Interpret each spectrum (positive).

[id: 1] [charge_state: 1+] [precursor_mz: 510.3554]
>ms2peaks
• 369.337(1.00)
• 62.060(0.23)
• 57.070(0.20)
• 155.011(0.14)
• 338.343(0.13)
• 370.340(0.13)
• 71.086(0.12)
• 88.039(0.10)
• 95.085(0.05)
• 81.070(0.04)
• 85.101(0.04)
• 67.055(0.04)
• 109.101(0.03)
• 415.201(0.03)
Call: lysophosphatidylethanolamine; LPE 20:0; C25H52NO7P; [M+H]+. Branching and the place of the chain on the backbone are not determined. Retention time: 7.4 min.
Peaks:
369.337: C23H45O3+
338.343: C22H44NO+
155.011: C3H8O5P+
95.085: C7H11+
88.039: C3H6NO2+
85.101: C6H13+
81.070: C6H9+
71.086: C5H11+
62.060: C2H8NO+
57.070: C4H9+

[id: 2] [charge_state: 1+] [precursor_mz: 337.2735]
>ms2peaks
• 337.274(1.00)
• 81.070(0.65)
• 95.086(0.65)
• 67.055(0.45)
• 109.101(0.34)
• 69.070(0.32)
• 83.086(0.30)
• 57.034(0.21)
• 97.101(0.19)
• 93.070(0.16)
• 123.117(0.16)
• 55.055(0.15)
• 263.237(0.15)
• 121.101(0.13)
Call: The ion is C21H37O3+. Estimated probability 1.00. Retention time: 7.3 min.
Peaks:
337.274: precursor
263.237: C18H31O+ (loss of C3H6O2)
123.117: C9H15+
121.101: C9H13+
109.101: C8H13+
97.101: C7H13+
95.086: C7H11+
93.070: C7H9+
83.086: C6H11+
81.070: C6H9+
69.070: C5H9+
67.055: C5H7+
57.034: C3H5O+
55.055: C4H7+

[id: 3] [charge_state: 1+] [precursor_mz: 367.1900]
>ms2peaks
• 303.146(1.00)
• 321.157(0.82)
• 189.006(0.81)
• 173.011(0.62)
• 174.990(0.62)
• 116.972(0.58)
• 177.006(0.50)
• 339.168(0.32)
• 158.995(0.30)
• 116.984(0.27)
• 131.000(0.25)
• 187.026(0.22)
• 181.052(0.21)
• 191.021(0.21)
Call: Unknown. Retention time: 7.5 min.

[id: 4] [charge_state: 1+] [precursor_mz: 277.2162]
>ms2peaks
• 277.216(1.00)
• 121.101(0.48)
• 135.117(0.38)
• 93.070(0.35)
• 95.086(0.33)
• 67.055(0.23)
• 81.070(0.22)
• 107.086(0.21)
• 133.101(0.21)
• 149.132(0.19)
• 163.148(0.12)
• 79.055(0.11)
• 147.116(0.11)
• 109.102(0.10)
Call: The ion is C18H29O2+. Class: Fatty Acyls. Estimated probability 1.00. Retention time: 7.1 min.
Peaks:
277.216: precursor
163.148: C12H19+
149.132: C11H17+
147.116: C11H15+
135.117: C10H15+
133.101: C10H13+
121.101: C9H13+
109.102: C8H13+
107.086: C8H11+
95.086: C7H11+
93.070: C7H9+
81.070: C6H9+
79.055: C6H7+
67.055: C5H7+

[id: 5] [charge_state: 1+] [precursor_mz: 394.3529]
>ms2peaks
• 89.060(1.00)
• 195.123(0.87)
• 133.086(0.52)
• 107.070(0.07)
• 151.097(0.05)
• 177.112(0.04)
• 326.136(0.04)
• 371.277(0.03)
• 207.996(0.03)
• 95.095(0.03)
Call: Likely formula C21H44O5 ([M+NH4]+, ion C21H48NO5+). Class: Organooxygen compounds. Estimated probability 0.98. Retention time: 7.4 min.
Ranked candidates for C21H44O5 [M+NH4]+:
2-[2-[2-(2-tridecoxyethoxy)ethoxy]ethoxy]ethanol, CCCCCCCCCCCCCOCCOCCOCCOCCO (0.13)
2-[2-[2-(2-tridecan-7-yloxyethoxy)ethoxy]ethoxy]ethanol, CCCCCCC(CCCCCC)OCCOCCOCCOCCO (0.06)
CCCCCCCCCCCC(C)OCCOCCOCCOCCO (in silico) (0.04)
not listed (0.77)
Peaks:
195.123: C8H19O5+
151.097: C6H15O4+
107.070: C4H11O3+

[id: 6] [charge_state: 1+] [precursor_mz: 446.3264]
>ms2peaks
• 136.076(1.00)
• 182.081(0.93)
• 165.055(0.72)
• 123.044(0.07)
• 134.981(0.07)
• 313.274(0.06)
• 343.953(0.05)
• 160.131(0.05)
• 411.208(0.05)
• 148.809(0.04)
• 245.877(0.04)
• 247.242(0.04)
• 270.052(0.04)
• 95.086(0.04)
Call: The ion is C27H44NO4+. Class: Carboxylic acids and derivatives. Estimated probability 1.00. Retention time: 7.5 min.
Peaks:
313.274: C19H37O3+
247.242: C18H31+
182.081: C9H12NO3+
165.055: C9H9O3+
136.076: C8H10NO+
123.044: C7H7O2+

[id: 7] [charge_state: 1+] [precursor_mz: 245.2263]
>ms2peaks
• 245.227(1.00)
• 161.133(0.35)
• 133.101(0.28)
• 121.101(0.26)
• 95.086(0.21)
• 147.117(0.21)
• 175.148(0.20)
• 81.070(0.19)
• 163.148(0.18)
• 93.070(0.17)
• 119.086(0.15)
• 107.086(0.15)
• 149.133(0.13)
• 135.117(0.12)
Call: The ion is C18H29+. Estimated probability 1.00. Retention time: 7.3 min.
Peaks:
245.227: precursor
175.148: C13H19+ (loss of C5H10)
163.148: C12H19+ (loss of C6H10)
161.133: C12H17+ (loss of C6H12)
149.133: C11H17+ (loss of C7H12)
147.117: C11H15+ (loss of C7H14)
135.117: C10H15+
133.101: C10H13+
121.101: C9H13+
119.086: C9H11+
107.086: C8H11+
95.086: C7H11+
93.070: C7H9+
81.070: C6H9+

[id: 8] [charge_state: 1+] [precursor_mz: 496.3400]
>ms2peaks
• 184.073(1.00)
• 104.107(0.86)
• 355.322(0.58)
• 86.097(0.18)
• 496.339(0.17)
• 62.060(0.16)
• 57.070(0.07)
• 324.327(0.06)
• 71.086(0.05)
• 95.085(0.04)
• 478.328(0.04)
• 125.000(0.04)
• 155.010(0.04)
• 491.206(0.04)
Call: The ion is C24H51NO7P+. Class: Glycerophospholipids. Estimated probability 1.00. Retention time: 7.1 min.
Peaks:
496.339: precursor
478.328: C24H49NO6P+ (loss of H2O)
355.322: C22H43O3+
324.327: C21H42NO+
184.073: C5H15NO4P+
125.000: C2H6O4P+
104.107: C5H14NO+
95.085: C7H11+
86.097: C5H12N+
71.086: C5H11+
62.060: C2H8NO+
57.070: C4H9+

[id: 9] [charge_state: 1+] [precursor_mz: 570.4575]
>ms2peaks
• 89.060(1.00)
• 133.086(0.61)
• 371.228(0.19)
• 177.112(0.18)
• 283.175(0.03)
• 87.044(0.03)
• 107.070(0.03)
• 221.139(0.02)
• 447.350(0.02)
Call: Likely formula C29H60O9 ([M+NH4]+, ion C29H64NO9+). Class: Organooxygen compounds. Estimated probability 0.96. Retention time: 7.3 min.
Ranked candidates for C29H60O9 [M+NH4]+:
CCCCCCCCCCCC(C)OCCOCCOCCOCCOCCOCCOCCOCCO (0.26)
CCCCCCCCCCCCCOCCOCCOCCOCCOCCOCCOCCOCCO (0.14)
CCCCCCCCCCC(CC)OCCOCCOCCOCCOCCOCCOCCOCCO (in silico) (0.04)
CCCCCCC(CCCCCC)OCCOCCOCCOCCOCCOCCOCCOCCO (in silico) (0.03)
not listed (0.53)
Peaks:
371.228: C16H35O9+
177.112: C8H17O4+
133.086: C6H13O3+
89.060: C4H9O2+

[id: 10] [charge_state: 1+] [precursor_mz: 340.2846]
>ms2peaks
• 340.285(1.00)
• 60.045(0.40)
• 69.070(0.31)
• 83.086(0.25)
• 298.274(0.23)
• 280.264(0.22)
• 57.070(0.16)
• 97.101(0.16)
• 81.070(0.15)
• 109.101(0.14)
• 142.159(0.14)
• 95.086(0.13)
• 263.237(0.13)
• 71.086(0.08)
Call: The ion is C20H38NO3+. Estimated probability 1.00. Retention time: 7.2 min.
Peaks:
340.285: precursor
298.274: C18H36NO2+ (loss of C2H2O)
280.264: C18H34NO+ (loss of C2H4O2)
263.237: C18H31O+ (loss of C2H7NO2)
142.159: C9H20N+
109.101: C8H13+
97.101: C7H13+
95.086: C7H11+
83.086: C6H11+
81.070: C6H9+
71.086: C5H11+
69.070: C5H9+
60.045: C2H6NO+
57.070: C4H9+

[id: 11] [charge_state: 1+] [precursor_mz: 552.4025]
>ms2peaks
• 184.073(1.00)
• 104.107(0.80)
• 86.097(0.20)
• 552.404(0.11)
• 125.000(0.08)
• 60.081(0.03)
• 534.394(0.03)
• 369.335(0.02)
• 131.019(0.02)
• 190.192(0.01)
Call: Lipid: LPC 20:0 (C28H58NO7P, [M+H]+). Retention time: 7.5 min.
Peaks:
552.404: precursor
184.073: C5H15NO4P+
125.000: C2H6O4P+
104.107: C5H14NO+
86.097: C5H12N+

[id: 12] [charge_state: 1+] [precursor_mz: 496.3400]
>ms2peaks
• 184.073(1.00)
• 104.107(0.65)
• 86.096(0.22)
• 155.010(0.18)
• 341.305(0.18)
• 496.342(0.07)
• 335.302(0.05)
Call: Lipid: LPC 16:0 (C24H50NO7P, [M+H]+). Retention time: 7.6 min.
Peaks:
496.342: precursor
341.305: C21H41O3+
184.073: C5H15NO4P+
155.010: C3H8O5P+
104.107: C5H14NO+
86.096: C5H12N+

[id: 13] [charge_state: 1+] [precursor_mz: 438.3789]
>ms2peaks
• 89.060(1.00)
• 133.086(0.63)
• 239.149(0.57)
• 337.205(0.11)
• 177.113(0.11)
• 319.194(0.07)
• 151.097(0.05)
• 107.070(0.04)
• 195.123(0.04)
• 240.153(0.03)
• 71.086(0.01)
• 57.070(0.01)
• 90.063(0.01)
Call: Likely formula C23H48O6 ([M+NH4]+, ion C23H52NO6+). Class: Organooxygen compounds. Estimated probability 0.97. Retention time: 7.4 min.
Ranked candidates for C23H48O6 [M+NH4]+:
2-[2-[2-[2-(2-tridecoxyethoxy)ethoxy]ethoxy]ethoxy]ethanol, CCCCCCCCCCCCCOCCOCCOCCOCCOCCO (0.14)
CCCCCCCCCCCC(C)OCCOCCOCCOCCOCCO (in silico) (0.09)
CCCCCCCC(CCCCC)OCCOCCOCCOCCOCCO (0.03)
not listed (0.74)
Peaks:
239.149: C10H23O6+
151.097: C6H15O4+

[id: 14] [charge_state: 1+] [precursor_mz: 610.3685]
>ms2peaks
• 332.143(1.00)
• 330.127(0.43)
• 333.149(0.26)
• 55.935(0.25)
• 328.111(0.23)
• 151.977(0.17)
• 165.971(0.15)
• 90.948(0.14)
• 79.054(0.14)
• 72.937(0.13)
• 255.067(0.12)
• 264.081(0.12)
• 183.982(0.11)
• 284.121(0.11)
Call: Unknown. Retention time: 7.4 min.

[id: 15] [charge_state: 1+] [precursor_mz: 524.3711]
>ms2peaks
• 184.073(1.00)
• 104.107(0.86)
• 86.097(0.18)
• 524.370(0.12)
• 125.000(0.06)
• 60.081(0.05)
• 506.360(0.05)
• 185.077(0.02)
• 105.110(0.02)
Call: Level 3: LPC 18:0 | C26H54NO7P | [M+H]+. Branching and the place of the chain on the backbone are not determined. Retention time: 7.2 min.
Peaks:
524.370: precursor
506.360: C26H53NO6P+ (loss of H2O)
184.073: C5H15NO4P+
125.000: C2H6O4P+
104.107: C5H14NO+
86.097: C5H12N+
60.081: C3H10N+

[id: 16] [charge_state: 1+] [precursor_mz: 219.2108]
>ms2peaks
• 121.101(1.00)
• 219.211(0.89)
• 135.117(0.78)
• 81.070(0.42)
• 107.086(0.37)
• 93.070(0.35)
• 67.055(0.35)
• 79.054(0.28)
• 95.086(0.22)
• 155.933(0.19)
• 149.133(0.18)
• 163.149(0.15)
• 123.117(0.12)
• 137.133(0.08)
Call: The ion is C16H27+. Estimated probability 1.00. Retention time: 7.1 min.
Peaks:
219.211: precursor
163.149: C12H19+ (loss of C4H8)
149.133: C11H17+ (loss of C5H10)
137.133: C10H17+ (loss of C6H10)
135.117: C10H15+ (loss of C6H12)
123.117: C9H15+ (loss of C7H12)
121.101: C9H13+ (loss of C7H14)
107.086: C8H11+
95.086: C7H11+
93.070: C7H9+
81.070: C6H9+
79.054: C6H7+
67.055: C5H7+

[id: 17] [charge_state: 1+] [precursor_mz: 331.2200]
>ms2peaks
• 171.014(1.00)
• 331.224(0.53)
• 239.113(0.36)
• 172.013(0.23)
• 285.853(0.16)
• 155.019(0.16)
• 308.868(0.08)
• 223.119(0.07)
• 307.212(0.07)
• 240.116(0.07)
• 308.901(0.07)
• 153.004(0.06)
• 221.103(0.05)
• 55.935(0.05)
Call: No confident match or formula. Retention time: 7.4 min.

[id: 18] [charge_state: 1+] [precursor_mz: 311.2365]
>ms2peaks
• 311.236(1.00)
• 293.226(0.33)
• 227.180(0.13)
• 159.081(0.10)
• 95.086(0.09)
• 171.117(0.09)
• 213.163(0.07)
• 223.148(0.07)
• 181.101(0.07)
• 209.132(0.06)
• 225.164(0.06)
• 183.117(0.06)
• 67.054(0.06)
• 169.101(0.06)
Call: Ion formula probably C22H31O+. Estimated probability 0.83. Retention time: 7.2 min.
Peaks:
311.236: precursor
293.226: C22H29+ (loss of H2O)
227.180: C17H23+ (loss of C5H8O)
225.164: C17H21+ (loss of C5H10O)
223.148: C17H19+ (loss of C5H12O)
213.163: C16H21+ (loss of C6H10O)
183.117: C14H15+
181.101: C14H13+
171.117: C13H15+
169.101: C13H13+
159.081: C11H11O+
95.086: C7H11+
67.054: C5H7+

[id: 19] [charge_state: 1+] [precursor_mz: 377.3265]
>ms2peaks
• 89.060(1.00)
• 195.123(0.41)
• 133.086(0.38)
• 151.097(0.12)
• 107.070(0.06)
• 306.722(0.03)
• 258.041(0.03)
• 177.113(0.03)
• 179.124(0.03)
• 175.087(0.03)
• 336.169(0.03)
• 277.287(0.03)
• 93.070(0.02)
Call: Likely formula C21H44O5 ([M+H]+, ion C21H45O5+). Class: Organooxygen compounds. Estimated probability 0.97. Retention time: 7.4 min.
Ranked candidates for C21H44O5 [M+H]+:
2-[2-[2-(2-tridecoxyethoxy)ethoxy]ethoxy]ethanol, CCCCCCCCCCCCCOCCOCCOCCOCCO (0.46)
2-[2-[2-[2-(11-methyldodecoxy)ethoxy]ethoxy]ethoxy]ethanol, CC(C)CCCCCCCCCCOCCOCCOCCOCCO (0.03)
not listed (0.51)
Peaks:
195.123: C8H19O5+
151.097: C6H15O4+
107.070: C4H11O3+

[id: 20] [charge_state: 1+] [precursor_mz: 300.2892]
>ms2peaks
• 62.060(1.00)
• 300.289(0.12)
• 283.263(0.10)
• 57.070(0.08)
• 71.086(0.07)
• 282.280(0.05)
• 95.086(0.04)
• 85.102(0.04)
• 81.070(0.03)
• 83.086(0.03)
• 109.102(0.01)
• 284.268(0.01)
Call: Putatively Palmitoylethanolamide (C18H37NO2, [M+H]+): CCCCCCCCCCCCCCCC(=O)NCCO Chain, branch and double-bond positions are not determined. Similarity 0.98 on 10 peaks. Retention time: 7.2 min.
Peaks:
300.289: precursor
283.263: C18H35O2+ (loss of NH3)
282.280: C18H36NO+ (loss of H2O)
109.102: C8H13+
95.086: C7H11+
85.102: C6H13+
83.086: C6H11+
81.070: C6H9+
71.086: C5H11+
62.060: C2H8NO+
57.070: C4H9+

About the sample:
Sample origin: Mus musculus
Mass spectrometer: Q Exactive
Extract: methanol-water (1:1)
Method: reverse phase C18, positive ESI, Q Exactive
Title: ABX 3D Mouse Plates 1-16
